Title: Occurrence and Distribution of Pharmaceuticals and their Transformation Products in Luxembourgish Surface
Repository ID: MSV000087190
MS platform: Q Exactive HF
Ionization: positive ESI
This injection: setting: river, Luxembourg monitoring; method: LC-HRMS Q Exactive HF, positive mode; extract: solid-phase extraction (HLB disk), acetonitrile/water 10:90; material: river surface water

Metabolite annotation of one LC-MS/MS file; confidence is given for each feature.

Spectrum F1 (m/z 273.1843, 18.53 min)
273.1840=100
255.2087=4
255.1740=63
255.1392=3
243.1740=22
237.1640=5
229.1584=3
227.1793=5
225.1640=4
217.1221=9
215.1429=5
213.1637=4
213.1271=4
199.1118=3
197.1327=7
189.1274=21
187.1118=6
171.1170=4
Fragment formulas: 255.1740 C18H23O+, 243.1740 C17H23O+, 217.1221 C14H17O2+, 189.1274 C13H17O+. Ion formula C18H25O2+; adduct and structure open. Confidence 1.00.

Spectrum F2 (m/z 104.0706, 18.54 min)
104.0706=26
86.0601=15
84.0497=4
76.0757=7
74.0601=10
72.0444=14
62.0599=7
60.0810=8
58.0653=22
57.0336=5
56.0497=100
Ion formula C4H10NO2+; adduct and structure open. Confidence 1.00.

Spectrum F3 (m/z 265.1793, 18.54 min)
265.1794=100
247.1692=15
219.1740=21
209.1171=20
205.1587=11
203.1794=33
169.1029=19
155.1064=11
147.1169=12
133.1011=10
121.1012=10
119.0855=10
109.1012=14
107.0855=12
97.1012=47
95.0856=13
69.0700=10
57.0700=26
Ion formula C16H25O3+; adduct and structure open. Confidence 1.00.

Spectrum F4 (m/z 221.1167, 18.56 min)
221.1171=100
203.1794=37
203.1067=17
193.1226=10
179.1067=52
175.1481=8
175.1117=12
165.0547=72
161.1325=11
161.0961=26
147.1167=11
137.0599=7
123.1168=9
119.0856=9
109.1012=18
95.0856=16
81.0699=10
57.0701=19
Ion formula C13H17O3+; adduct and structure open. Confidence 1.00.

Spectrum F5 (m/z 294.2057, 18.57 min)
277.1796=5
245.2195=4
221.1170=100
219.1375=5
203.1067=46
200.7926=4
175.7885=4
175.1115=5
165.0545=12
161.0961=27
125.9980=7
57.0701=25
Ion formula C17H28NO3+; adduct and structure open. Class: Benzene and substituted derivatives. Confidence 1.00.

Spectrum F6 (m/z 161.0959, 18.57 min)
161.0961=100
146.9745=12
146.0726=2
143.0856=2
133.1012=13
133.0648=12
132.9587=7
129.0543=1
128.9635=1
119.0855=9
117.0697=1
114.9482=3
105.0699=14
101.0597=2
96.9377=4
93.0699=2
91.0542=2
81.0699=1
Main product ions: 133.1012 C10H13+, 105.0699 C8H9+. Ion formula C11H13O+; adduct and structure open. Confidence 0.97.

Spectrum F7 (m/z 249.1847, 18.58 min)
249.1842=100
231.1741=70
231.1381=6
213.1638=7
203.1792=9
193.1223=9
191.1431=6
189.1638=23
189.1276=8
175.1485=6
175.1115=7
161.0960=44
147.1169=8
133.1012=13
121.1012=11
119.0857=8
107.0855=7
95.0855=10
Assigned ions: 231.1741 C16H23O+, 189.1638 C14H21+, 161.0960 C11H13O+. C16H25O2+; most likely C16H24O2 as [M+H]+. No structure assigned. Confidence 0.78.

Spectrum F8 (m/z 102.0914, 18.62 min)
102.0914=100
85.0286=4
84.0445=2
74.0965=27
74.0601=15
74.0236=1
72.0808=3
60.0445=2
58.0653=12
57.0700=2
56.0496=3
Fragments: 74.0965 C4H12N+, 74.0601 C3H8NO+, 58.0653 C3H8N+, 56.0496 C3H6N+. Ion formula C5H12NO+; adduct and structure open. Confidence 1.00.

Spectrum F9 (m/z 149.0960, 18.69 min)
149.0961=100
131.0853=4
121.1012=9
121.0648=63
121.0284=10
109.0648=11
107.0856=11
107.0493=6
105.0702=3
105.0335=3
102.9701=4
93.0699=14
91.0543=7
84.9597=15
Ion formula C10H13O+; adduct and structure open. Confidence 1.00.

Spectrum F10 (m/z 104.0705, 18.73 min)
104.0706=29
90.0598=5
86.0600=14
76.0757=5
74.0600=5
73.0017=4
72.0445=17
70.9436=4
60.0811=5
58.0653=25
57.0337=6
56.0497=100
Ion formula C4H10NO2+; adduct and structure open. Confidence 1.00.

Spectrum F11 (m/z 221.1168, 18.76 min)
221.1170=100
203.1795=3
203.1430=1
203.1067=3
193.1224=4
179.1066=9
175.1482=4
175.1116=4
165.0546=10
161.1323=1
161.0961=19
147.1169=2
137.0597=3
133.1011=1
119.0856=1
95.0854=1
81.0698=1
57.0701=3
Assigned ions: 179.1066 C11H15O2+, 165.0546 C9H9O3+, 161.0961 C11H13O+. Ion formula C13H17O3+; adduct and structure open. Confidence 1.00.

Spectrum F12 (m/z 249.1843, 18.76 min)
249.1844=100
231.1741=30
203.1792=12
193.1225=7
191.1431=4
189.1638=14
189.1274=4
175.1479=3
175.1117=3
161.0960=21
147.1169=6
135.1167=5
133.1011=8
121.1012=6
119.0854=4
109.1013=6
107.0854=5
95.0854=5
Fragment formulas: 231.1741 C16H23O+, 161.0960 C11H13O+. Ion formula C16H25O2+; adduct and structure open. Confidence 1.00.
